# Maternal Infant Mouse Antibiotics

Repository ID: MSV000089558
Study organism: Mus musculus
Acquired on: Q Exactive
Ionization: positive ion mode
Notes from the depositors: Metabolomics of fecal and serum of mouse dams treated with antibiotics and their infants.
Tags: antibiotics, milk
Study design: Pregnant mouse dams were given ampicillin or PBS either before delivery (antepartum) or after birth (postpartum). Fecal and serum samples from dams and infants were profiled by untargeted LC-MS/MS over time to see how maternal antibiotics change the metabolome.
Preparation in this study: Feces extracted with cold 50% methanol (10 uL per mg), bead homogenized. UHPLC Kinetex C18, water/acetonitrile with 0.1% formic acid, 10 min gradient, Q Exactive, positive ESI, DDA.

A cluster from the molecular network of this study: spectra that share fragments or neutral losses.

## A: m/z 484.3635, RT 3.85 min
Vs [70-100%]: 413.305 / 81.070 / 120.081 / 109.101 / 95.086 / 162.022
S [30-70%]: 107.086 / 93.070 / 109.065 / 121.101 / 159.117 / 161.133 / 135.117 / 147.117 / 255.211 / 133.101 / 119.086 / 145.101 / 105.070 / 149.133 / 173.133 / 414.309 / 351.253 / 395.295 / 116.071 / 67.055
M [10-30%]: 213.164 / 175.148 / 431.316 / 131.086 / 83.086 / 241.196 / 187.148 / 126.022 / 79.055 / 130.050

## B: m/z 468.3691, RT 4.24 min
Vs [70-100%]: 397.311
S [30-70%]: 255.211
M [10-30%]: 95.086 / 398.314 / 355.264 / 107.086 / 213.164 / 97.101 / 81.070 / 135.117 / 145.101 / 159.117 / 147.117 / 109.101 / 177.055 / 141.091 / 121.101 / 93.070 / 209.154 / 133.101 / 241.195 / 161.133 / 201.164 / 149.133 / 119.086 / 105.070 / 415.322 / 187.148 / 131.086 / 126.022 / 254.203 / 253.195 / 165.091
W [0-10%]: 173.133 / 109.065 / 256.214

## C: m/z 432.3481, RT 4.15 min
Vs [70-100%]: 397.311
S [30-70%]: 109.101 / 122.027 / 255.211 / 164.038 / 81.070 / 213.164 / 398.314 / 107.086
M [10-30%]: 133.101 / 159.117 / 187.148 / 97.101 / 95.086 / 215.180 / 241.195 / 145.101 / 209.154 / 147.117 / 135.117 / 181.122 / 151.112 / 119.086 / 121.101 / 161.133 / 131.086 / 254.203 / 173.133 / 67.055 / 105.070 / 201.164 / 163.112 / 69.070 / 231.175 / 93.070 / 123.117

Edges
C to B: +36.021, +H4O2
B to A: +15.994, +O

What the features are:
B: Level 3: C27H46O5 | [M+NH4]+ | trihydroxycholestanoic acid or isomer | CC(CCCC(C)C1CCC2C3C(O)CC4CC(O)CCC4(C)C3CC(O)C12C)C(=O)O Alternative with the same formula: CCC1C(O)C2C(CC(O)C3(C)C(C(C)CC(C)C(=O)O)CCC23)C2(C)CCC(O)CC12.
C: Composition C27H46NO3+; not identified further. Likely class: Steroids and steroid derivatives.
A: Composition C27H50NO6+; not identified further.
